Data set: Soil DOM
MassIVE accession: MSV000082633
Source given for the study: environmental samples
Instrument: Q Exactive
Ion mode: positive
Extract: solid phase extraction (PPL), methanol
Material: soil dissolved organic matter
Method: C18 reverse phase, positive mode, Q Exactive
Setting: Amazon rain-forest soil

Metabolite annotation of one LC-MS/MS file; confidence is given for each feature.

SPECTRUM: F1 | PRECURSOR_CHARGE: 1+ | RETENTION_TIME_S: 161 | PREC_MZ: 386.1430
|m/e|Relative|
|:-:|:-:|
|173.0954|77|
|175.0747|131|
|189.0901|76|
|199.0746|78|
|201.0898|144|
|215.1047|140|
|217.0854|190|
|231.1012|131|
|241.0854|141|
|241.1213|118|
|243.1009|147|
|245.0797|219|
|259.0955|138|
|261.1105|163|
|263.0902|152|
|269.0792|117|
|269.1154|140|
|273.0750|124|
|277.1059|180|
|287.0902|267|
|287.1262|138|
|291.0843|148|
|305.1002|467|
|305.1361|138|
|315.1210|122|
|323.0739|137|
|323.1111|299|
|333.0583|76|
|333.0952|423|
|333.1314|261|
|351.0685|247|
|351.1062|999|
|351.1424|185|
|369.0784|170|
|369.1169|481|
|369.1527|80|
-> C17H24NO9+; most likely C17H20O9 as [M+NH4]+. No structure assigned. (p = 0.92).
Annotated peaks: m/z 173.0954 C12H13O+ | m/z 175.0747 C11H11O2+ | m/z 189.0901 C12H13O2+ | m/z 199.0746 C13H11O2+ | m/z 201.0898 C13H13O2+ | m/z 217.0854 C13H13O3+ | m/z 231.1012 C14H15O3+ | m/z 241.0854 C15H13O3+ | m/z 241.1213 C16H17O2+ | m/z 243.1009 C15H15O3+ | m/z 245.0797 C14H13O4+ | m/z 259.0955 C15H15O4+ | m/z 261.1105 C15H17O4+ | m/z 263.0902 C14H15O5+ | m/z 269.0792 C16H13O4+ | m/z 273.0750 C15H13O5+ | m/z 277.1059 C15H17O5+ | m/z 287.0902 C16H15O5+ (CH9NO4 lost) | m/z 291.0843 C15H15O6+ (C2H9NO3 lost) | m/z 305.1002 C16H17O6+ (CH7NO3 lost) | m/z 323.0739 C15H15O8+ (C2H9NO lost) | m/z 323.1111 C16H19O7+ (CH5NO2 lost) | m/z 333.0952 C17H17O7+ (2 H2O + NH3 lost) | m/z 351.1062 C17H19O8+ (H2O + NH3 lost) | m/z 369.1169 C17H21O9+ (NH3 lost)

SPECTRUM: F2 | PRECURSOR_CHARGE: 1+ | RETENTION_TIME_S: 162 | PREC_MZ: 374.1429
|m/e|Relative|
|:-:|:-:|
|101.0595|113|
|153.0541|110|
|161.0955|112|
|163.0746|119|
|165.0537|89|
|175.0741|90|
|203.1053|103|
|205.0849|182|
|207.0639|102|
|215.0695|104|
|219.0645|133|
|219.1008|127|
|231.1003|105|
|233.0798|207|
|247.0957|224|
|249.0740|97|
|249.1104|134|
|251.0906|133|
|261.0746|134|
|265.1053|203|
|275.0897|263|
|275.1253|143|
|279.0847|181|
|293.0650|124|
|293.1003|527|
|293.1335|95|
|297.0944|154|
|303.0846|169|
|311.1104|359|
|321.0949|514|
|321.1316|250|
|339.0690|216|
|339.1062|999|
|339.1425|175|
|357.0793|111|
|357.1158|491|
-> C16H24NO9+; most likely C16H20O9 as [M+NH4]+. No structure assigned. (p = 0.99).
Annotated peaks: m/z 101.0595 C5H9O2+ | m/z 153.0541 C8H9O3+ | m/z 161.0955 C11H13O+ | m/z 163.0746 C10H11O2+ | m/z 165.0537 C9H9O3+ | m/z 175.0741 C11H11O2+ | m/z 203.1053 C13H15O2+ | m/z 205.0849 C12H13O3+ | m/z 207.0639 C11H11O4+ | m/z 215.0695 C13H11O3+ | m/z 219.1008 C13H15O3+ | m/z 231.1003 C14H15O3+ | m/z 233.0798 C13H13O4+ | m/z 247.0957 C14H15O4+ | m/z 249.0740 C13H13O5+ | m/z 249.1104 C14H17O4+ | m/z 251.0906 C13H15O5+ | m/z 261.0746 C14H13O5+ | m/z 265.1053 C14H17O5+ | m/z 275.0897 C15H15O5+ (CH9NO4 lost) | m/z 279.0847 C14H15O6+ (C2H9NO3 lost) | m/z 293.0650 C14H13O7+ (C2H11NO2 lost) | m/z 293.1003 C15H17O6+ (CH7NO3 lost) | m/z 297.0944 C14H17O7+ (C2H7NO2 lost) | m/z 303.0846 C16H15O6+ (H9NO3 lost) | m/z 311.1104 C15H19O7+ (CH5NO2 lost) | m/z 321.0949 C16H17O7+ (2 H2O + NH3 lost) | m/z 339.1062 C16H19O8+ (H2O + NH3 lost) | m/z 357.1158 C16H21O9+ (NH3 lost)

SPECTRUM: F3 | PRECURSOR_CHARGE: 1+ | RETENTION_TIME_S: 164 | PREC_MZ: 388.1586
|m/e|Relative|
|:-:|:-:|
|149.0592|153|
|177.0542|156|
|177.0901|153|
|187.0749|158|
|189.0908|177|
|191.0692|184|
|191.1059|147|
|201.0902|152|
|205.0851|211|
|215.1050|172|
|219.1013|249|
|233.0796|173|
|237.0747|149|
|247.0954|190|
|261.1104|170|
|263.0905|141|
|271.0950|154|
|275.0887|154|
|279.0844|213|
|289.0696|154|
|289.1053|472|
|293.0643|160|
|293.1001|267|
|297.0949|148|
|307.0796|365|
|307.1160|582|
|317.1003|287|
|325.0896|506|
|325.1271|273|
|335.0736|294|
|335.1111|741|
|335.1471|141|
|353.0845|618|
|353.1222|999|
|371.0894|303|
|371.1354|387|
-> C17H26NO9+; most likely C17H22O9 as [M+NH4]+. No structure assigned. (p = 0.96).
Annotated peaks: m/z 149.0592 C9H9O2+ | m/z 177.0542 C10H9O3+ | m/z 177.0901 C11H13O2+ | m/z 187.0749 C12H11O2+ | m/z 189.0908 C12H13O2+ | m/z 191.0692 C11H11O3+ | m/z 191.1059 C12H15O2+ | m/z 201.0902 C13H13O2+ | m/z 205.0851 C12H13O3+ | m/z 215.1050 C14H15O2+ | m/z 219.1013 C13H15O3+ | m/z 237.0747 C12H13O5+ | m/z 247.0954 C14H15O4+ | m/z 261.1104 C15H17O4+ | m/z 263.0905 C14H15O5+ | m/z 271.0950 C16H15O4+ | m/z 279.0844 C14H15O6+ | m/z 289.0696 C15H13O6+ (C2H13NO3 lost) | m/z 289.1053 C16H17O5+ (CH9NO4 lost) | m/z 293.0643 C14H13O7+ (C3H13NO2 lost) | m/z 293.1001 C15H17O6+ (C2H9NO3 lost) | m/z 297.0949 C14H17O7+ (C3H9NO2 lost) | m/z 307.0796 C15H15O7+ (C2H11NO2 lost) | m/z 307.1160 C16H19O6+ (CH7NO3 lost) | m/z 317.1003 C17H17O6+ (H9NO3 lost) | m/z 325.0896 C15H17O8+ (C2H9NO lost) | m/z 325.1271 C16H21O7+ (CH5NO2 lost) | m/z 335.1111 C17H19O7+ (2 H2O + NH3 lost) | m/z 353.1222 C17H21O8+ (H2O + NH3 lost)

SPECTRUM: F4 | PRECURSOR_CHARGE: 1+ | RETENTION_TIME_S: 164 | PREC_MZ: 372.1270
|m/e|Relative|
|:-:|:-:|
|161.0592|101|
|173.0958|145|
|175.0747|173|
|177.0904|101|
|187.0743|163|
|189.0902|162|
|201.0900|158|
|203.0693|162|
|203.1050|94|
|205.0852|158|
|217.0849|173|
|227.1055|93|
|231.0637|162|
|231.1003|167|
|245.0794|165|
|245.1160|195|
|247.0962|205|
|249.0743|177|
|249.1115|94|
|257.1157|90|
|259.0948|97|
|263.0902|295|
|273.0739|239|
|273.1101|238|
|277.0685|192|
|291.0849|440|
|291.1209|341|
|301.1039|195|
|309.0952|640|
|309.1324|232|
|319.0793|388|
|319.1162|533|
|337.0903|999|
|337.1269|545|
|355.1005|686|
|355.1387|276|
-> Ion formula C16H22NO9+; adduct and structure open. (p = 1.00).
Annotated peaks: m/z 161.0592 C10H9O2+ | m/z 173.0958 C12H13O+ | m/z 175.0747 C11H11O2+ | m/z 177.0904 C11H13O2+ | m/z 187.0743 C12H11O2+ | m/z 189.0902 C12H13O2+ | m/z 201.0900 C13H13O2+ | m/z 203.0693 C12H11O3+ | m/z 203.1050 C13H15O2+ | m/z 205.0852 C12H13O3+ | m/z 217.0849 C13H13O3+ | m/z 227.1055 C15H15O2+ | m/z 231.0637 C13H11O4+ | m/z 231.1003 C14H15O3+ | m/z 245.0794 C14H13O4+ | m/z 245.1160 C15H17O3+ | m/z 247.0962 C14H15O4+ | m/z 249.0743 C13H13O5+ | m/z 249.1115 C14H17O4+ | m/z 259.0948 C15H15O4+ | m/z 263.0902 C14H15O5+ | m/z 273.0739 C15H13O5+ (CH9NO4 lost) | m/z 277.0685 C14H13O6+ (C2H9NO3 lost) | m/z 291.0849 C15H15O6+ (CH7NO3 lost) | m/z 309.0952 C15H17O7+ (CH5NO2 lost) | m/z 319.0793 C16H15O7+ (2 H2O + NH3 lost) | m/z 337.0903 C16H17O8+ (H2O + NH3 lost) | m/z 355.1005 C16H19O9+ (NH3 lost)

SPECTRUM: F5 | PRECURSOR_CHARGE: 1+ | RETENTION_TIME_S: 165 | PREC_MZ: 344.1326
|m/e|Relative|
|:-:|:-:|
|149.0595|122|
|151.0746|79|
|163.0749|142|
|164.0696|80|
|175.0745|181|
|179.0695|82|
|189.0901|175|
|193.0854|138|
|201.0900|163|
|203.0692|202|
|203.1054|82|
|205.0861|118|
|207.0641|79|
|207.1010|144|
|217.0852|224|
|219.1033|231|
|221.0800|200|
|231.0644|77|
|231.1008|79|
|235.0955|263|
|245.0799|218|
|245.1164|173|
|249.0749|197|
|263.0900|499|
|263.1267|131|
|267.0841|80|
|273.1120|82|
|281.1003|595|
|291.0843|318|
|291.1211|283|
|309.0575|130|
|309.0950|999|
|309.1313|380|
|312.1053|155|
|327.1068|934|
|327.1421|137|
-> C15H22NO8+; most likely C15H18O8 as [M+NH4]+. No structure assigned. (p = 0.95).
Annotated peaks: m/z 149.0595 C9H9O2+ | m/z 151.0746 C9H11O2+ | m/z 163.0749 C10H11O2+ | m/z 164.0696 C9H10NO2+ | m/z 175.0745 C11H11O2+ | m/z 179.0695 C10H11O3+ | m/z 189.0901 C12H13O2+ | m/z 193.0854 C11H13O3+ | m/z 201.0900 C13H13O2+ | m/z 203.0692 C12H11O3+ | m/z 203.1054 C13H15O2+ | m/z 207.0641 C11H11O4+ | m/z 207.1010 C12H15O3+ | m/z 217.0852 C13H13O3+ | m/z 221.0800 C12H13O4+ | m/z 231.0644 C13H11O4+ | m/z 231.1008 C14H15O3+ | m/z 235.0955 C13H15O4+ | m/z 245.0799 C14H13O4+ (CH9NO4 lost) | m/z 249.0749 C13H13O5+ (C2H9NO3 lost) | m/z 263.0900 C14H15O5+ (CH7NO3 lost) | m/z 267.0841 C13H15O6+ (C2H7NO2 lost) | m/z 281.1003 C14H17O6+ (CH5NO2 lost) | m/z 291.0843 C15H15O6+ (2 H2O + NH3 lost) | m/z 309.0950 C15H17O7+ (H2O + NH3 lost) | m/z 312.1053 C14H18NO7+ (CH4O lost) | m/z 327.1068 C15H19O8+ (NH3 lost)

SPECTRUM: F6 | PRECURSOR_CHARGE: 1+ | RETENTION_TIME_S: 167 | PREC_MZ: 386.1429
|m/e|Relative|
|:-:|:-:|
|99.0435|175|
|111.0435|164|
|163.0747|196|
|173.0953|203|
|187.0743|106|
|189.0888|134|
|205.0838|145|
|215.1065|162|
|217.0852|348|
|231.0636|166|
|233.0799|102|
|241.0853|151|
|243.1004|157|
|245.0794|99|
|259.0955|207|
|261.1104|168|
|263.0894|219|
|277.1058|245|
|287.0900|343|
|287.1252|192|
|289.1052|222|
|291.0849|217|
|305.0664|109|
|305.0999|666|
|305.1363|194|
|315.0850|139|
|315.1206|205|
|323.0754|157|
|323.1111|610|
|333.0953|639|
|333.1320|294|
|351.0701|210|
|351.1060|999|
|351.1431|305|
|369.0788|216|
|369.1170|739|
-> C17H24NO9+; most likely C17H20O9 as [M+NH4]+. No structure assigned. (p = 0.94).
Annotated peaks: m/z 99.0435 C5H7O2+ | m/z 111.0435 C6H7O2+ | m/z 163.0747 C10H11O2+ | m/z 173.0953 C12H13O+ | m/z 187.0743 C12H11O2+ | m/z 215.1065 C14H15O2+ | m/z 217.0852 C13H13O3+ | m/z 233.0799 C13H13O4+ | m/z 241.0853 C15H13O3+ | m/z 243.1004 C15H15O3+ | m/z 245.0794 C14H13O4+ | m/z 259.0955 C15H15O4+ | m/z 261.1104 C15H17O4+ | m/z 263.0894 C14H15O5+ | m/z 277.1058 C15H17O5+ | m/z 287.0900 C16H15O5+ (CH9NO4 lost) | m/z 289.1052 C16H17O5+ (CH7NO4 lost) | m/z 291.0849 C15H15O6+ (C2H9NO3 lost) | m/z 305.0999 C16H17O6+ (CH7NO3 lost) | m/z 315.0850 C17H15O6+ (H9NO3 lost) | m/z 323.0754 C15H15O8+ (C2H9NO lost) | m/z 323.1111 C16H19O7+ (CH5NO2 lost) | m/z 333.0953 C17H17O7+ (2 H2O + NH3 lost) | m/z 351.1060 C17H19O8+ (H2O + NH3 lost) | m/z 369.1170 C17H21O9+ (NH3 lost)

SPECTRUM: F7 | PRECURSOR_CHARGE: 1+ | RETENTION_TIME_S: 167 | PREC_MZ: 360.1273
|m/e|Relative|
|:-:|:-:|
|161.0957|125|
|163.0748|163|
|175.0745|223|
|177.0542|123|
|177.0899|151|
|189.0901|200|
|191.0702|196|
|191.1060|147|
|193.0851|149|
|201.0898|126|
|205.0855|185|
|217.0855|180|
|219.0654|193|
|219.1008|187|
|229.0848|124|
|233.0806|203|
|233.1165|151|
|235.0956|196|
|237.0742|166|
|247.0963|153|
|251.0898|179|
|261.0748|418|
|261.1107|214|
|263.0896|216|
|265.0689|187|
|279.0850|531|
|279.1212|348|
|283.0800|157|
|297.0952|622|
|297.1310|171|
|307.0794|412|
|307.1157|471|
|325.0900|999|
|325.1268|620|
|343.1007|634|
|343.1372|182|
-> C15H22NO9+; most likely C15H18O9 as [M+NH4]+. No structure assigned. (p = 0.96).
Annotated peaks: m/z 161.0957 C11H13O+ | m/z 163.0748 C10H11O2+ | m/z 175.0745 C11H11O2+ | m/z 177.0542 C10H9O3+ | m/z 177.0899 C11H13O2+ | m/z 189.0901 C12H13O2+ | m/z 191.0702 C11H11O3+ | m/z 191.1060 C12H15O2+ | m/z 193.0851 C11H13O3+ | m/z 201.0898 C13H13O2+ | m/z 205.0855 C12H13O3+ | m/z 217.0855 C13H13O3+ | m/z 219.1008 C13H15O3+ | m/z 229.0848 C14H13O3+ | m/z 233.0806 C13H13O4+ | m/z 233.1165 C14H17O3+ | m/z 235.0956 C13H15O4+ | m/z 237.0742 C12H13O5+ | m/z 247.0963 C14H15O4+ | m/z 251.0898 C13H15O5+ | m/z 261.0748 C14H13O5+ (CH9NO4 lost) | m/z 263.0896 C14H15O5+ (CH7NO4 lost) | m/z 265.0689 C13H13O6+ (C2H9NO3 lost) | m/z 279.0850 C14H15O6+ (CH7NO3 lost) | m/z 283.0800 C13H15O7+ (C2H7NO2 lost) | m/z 297.0952 C14H17O7+ (CH5NO2 lost) | m/z 307.0794 C15H15O7+ (2 H2O + NH3 lost) | m/z 325.0900 C15H17O8+ (H2O + NH3 lost) | m/z 343.1007 C15H19O9+ (NH3 lost)

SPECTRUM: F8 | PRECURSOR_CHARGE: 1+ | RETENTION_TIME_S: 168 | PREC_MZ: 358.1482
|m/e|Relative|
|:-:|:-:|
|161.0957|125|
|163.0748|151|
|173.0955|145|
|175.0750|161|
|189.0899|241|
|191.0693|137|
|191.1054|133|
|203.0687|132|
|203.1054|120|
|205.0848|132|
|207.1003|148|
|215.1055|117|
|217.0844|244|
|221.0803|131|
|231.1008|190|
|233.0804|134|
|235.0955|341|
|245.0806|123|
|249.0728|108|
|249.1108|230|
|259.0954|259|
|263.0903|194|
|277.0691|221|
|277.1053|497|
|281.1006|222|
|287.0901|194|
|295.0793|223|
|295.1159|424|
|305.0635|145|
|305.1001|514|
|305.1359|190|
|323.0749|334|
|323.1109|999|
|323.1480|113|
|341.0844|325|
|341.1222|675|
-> C16H24NO8+; most likely C16H20O8 as [M+NH4]+. No structure assigned. (p = 0.95).
Annotated peaks: m/z 161.0957 C11H13O+ | m/z 163.0748 C10H11O2+ | m/z 173.0955 C12H13O+ | m/z 175.0750 C11H11O2+ | m/z 189.0899 C12H13O2+ | m/z 191.0693 C11H11O3+ | m/z 191.1054 C12H15O2+ | m/z 203.1054 C13H15O2+ | m/z 205.0848 C12H13O3+ | m/z 207.1003 C12H15O3+ | m/z 215.1055 C14H15O2+ | m/z 217.0844 C13H13O3+ | m/z 221.0803 C12H13O4+ | m/z 231.1008 C14H15O3+ | m/z 233.0804 C13H13O4+ | m/z 235.0955 C13H15O4+ | m/z 245.0806 C14H13O4+ | m/z 249.1108 C14H17O4+ | m/z 259.0954 C15H15O4+ (CH9NO4 lost) | m/z 263.0903 C14H15O5+ (C2H9NO3 lost) | m/z 277.0691 C14H13O6+ (C2H11NO2 lost) | m/z 277.1053 C15H17O5+ (CH7NO3 lost) | m/z 281.1006 C14H17O6+ (C2H7NO2 lost) | m/z 287.0901 C16H15O5+ (H9NO3 lost) | m/z 295.0793 C14H15O7+ (C2H9NO lost) | m/z 295.1159 C15H19O6+ (CH5NO2 lost) | m/z 305.1001 C16H17O6+ (2 H2O + NH3 lost) | m/z 323.1109 C16H19O7+ (H2O + NH3 lost) | m/z 341.1222 C16H21O8+ (NH3 lost)

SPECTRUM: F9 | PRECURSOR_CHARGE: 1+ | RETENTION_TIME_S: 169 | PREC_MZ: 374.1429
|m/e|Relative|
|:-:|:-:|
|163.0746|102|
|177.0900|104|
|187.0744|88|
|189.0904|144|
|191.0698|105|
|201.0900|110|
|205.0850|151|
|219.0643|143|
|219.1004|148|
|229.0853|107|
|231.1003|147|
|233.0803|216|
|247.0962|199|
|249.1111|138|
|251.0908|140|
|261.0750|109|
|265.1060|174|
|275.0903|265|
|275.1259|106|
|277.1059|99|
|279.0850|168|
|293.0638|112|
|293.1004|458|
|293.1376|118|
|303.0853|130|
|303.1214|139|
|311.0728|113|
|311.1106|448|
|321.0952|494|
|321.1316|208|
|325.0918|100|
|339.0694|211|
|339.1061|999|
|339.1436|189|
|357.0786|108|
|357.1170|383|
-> C16H24NO9+; most likely C16H20O9 as [M+NH4]+. No structure assigned. (p = 0.97).
Annotated peaks: m/z 163.0746 C10H11O2+ | m/z 177.0900 C11H13O2+ | m/z 187.0744 C12H11O2+ | m/z 189.0904 C12H13O2+ | m/z 191.0698 C11H11O3+ | m/z 201.0900 C13H13O2+ | m/z 205.0850 C12H13O3+ | m/z 219.1004 C13H15O3+ | m/z 229.0853 C14H13O3+ | m/z 231.1003 C14H15O3+ | m/z 233.0803 C13H13O4+ | m/z 247.0962 C14H15O4+ | m/z 249.1111 C14H17O4+ | m/z 251.0908 C13H15O5+ | m/z 261.0750 C14H13O5+ | m/z 265.1060 C14H17O5+ | m/z 275.0903 C15H15O5+ (CH9NO4 lost) | m/z 277.1059 C15H17O5+ (CH7NO4 lost) | m/z 279.0850 C14H15O6+ (C2H9NO3 lost) | m/z 293.0638 C14H13O7+ (C2H11NO2 lost) | m/z 293.1004 C15H17O6+ (CH7NO3 lost) | m/z 303.0853 C16H15O6+ (H9NO3 lost) | m/z 311.1106 C15H19O7+ (CH5NO2 lost) | m/z 321.0952 C16H17O7+ (2 H2O + NH3 lost) | m/z 325.0918 C15H17O8+ (CH7NO lost) | m/z 339.1061 C16H19O8+ (H2O + NH3 lost) | m/z 357.1170 C16H21O9+ (NH3 lost)

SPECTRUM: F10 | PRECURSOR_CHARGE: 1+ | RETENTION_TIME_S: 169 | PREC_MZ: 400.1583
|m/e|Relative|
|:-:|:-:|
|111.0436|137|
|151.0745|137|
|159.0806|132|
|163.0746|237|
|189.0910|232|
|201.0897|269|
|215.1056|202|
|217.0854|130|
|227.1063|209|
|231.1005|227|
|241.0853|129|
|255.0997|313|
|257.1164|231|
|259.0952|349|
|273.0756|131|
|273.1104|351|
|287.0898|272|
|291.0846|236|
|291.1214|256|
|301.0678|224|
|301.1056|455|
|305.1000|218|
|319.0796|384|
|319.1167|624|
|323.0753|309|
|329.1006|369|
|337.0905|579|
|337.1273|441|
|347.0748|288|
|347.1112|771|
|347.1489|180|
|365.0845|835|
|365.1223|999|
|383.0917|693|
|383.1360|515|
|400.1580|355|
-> C18H26NO9+; most likely C18H22O9 as [M+NH4]+. No structure assigned. (p = 0.96).
Annotated peaks: m/z 111.0436 C6H7O2+ | m/z 151.0745 C9H11O2+ | m/z 159.0806 C11H11O+ | m/z 163.0746 C10H11O2+ | m/z 189.0910 C12H13O2+ | m/z 201.0897 C13H13O2+ | m/z 215.1056 C14H15O2+ | m/z 217.0854 C13H13O3+ | m/z 227.1063 C15H15O2+ | m/z 231.1005 C14H15O3+ | m/z 241.0853 C15H13O3+ | m/z 255.0997 C16H15O3+ | m/z 257.1164 C16H17O3+ | m/z 259.0952 C15H15O4+ | m/z 273.0756 C15H13O5+ | m/z 273.1104 C16H17O4+ | m/z 287.0898 C16H15O5+ | m/z 291.0846 C15H15O6+ | m/z 291.1214 C16H19O5+ | m/z 301.1056 C17H17O5+ (CH9NO4 lost) | m/z 305.1000 C16H17O6+ (C2H9NO3 lost) | m/z 319.0796 C16H15O7+ (C2H11NO2 lost) | m/z 319.1167 C17H19O6+ (CH7NO3 lost) | m/z 323.0753 C15H15O8+ (C3H11NO lost) | m/z 329.1006 C18H17O6+ (H9NO3 lost) | m/z 337.0905 C16H17O8+ (C2H9NO lost) | m/z 337.1273 C17H21O7+ (CH5NO2 lost) | m/z 347.1112 C18H19O7+ (2 H2O + NH3 lost) | m/z 365.1223 C18H21O8+ (H2O + NH3 lost) | m/z 400.1580 C18H26NO9+ (precursor)

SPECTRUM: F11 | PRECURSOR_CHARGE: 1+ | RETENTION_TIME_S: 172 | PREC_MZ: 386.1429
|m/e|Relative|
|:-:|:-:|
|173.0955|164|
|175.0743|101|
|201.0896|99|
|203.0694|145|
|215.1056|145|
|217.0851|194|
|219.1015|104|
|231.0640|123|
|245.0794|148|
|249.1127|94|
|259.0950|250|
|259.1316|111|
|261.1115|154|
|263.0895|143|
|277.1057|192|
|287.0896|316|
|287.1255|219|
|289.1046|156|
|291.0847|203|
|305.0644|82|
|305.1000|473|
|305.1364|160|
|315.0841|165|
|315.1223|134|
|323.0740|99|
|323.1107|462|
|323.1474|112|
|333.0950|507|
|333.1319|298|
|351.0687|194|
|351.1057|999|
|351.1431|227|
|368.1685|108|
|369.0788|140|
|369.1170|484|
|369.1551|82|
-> C17H24NO9+; most likely C17H20O9 as [M+NH4]+. No structure assigned. (p = 0.92).
Annotated peaks: m/z 173.0955 C12H13O+ | m/z 175.0743 C11H11O2+ | m/z 201.0896 C13H13O2+ | m/z 203.0694 C12H11O3+ | m/z 215.1056 C14H15O2+ | m/z 217.0851 C13H13O3+ | m/z 219.1015 C13H15O3+ | m/z 245.0794 C14H13O4+ | m/z 259.0950 C15H15O4+ | m/z 259.1316 C16H19O3+ | m/z 261.1115 C15H17O4+ | m/z 263.0895 C14H15O5+ | m/z 277.1057 C15H17O5+ | m/z 287.0896 C16H15O5+ (CH9NO4 lost) | m/z 289.1046 C16H17O5+ (CH7NO4 lost) | m/z 291.0847 C15H15O6+ (C2H9NO3 lost) | m/z 305.0644 C15H13O7+ (C2H11NO2 lost) | m/z 305.1000 C16H17O6+ (CH7NO3 lost) | m/z 315.0841 C17H15O6+ (H9NO3 lost) | m/z 323.0740 C15H15O8+ (C2H9NO lost) | m/z 323.1107 C16H19O7+ (CH5NO2 lost) | m/z 333.0950 C17H17O7+ (2 H2O + NH3 lost) | m/z 351.1057 C17H19O8+ (H2O + NH3 lost) | m/z 369.1170 C17H21O9+ (NH3 lost)

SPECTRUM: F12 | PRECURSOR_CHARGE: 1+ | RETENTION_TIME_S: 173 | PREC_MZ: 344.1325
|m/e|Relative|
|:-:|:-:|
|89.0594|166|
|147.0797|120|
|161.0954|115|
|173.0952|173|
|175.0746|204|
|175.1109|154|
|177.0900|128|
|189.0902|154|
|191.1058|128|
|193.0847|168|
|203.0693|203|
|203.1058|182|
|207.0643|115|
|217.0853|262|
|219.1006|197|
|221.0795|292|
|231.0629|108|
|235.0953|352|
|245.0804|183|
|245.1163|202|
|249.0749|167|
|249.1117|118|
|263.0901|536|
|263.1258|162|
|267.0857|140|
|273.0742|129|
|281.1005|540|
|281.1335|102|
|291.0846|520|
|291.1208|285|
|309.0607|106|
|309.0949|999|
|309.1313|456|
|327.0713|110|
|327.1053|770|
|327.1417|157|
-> C15H22NO8+; most likely C15H18O8 as [M+NH4]+. No structure assigned. (p = 0.91).
Annotated peaks: m/z 89.0594 C4H9O2+ | m/z 147.0797 C10H11O+ | m/z 161.0954 C11H13O+ | m/z 173.0952 C12H13O+ | m/z 175.0746 C11H11O2+ | m/z 175.1109 C12H15O+ | m/z 177.0900 C11H13O2+ | m/z 189.0902 C12H13O2+ | m/z 191.1058 C12H15O2+ | m/z 193.0847 C11H13O3+ | m/z 203.0693 C12H11O3+ | m/z 203.1058 C13H15O2+ | m/z 207.0643 C11H11O4+ | m/z 217.0853 C13H13O3+ | m/z 219.1006 C13H15O3+ | m/z 221.0795 C12H13O4+ | m/z 235.0953 C13H15O4+ | m/z 245.0804 C14H13O4+ (CH9NO4 lost) | m/z 249.0749 C13H13O5+ (C2H9NO3 lost) | m/z 249.1117 C14H17O4+ (CH5NO4 lost) | m/z 263.0901 C14H15O5+ (CH7NO3 lost) | m/z 267.0857 C13H15O6+ (C2H7NO2 lost) | m/z 273.0742 C15H13O5+ (H9NO3 lost) | m/z 281.1005 C14H17O6+ (CH5NO2 lost) | m/z 291.0846 C15H15O6+ (2 H2O + NH3 lost) | m/z 309.0949 C15H17O7+ (H2O + NH3 lost) | m/z 327.1053 C15H19O8+ (NH3 lost)
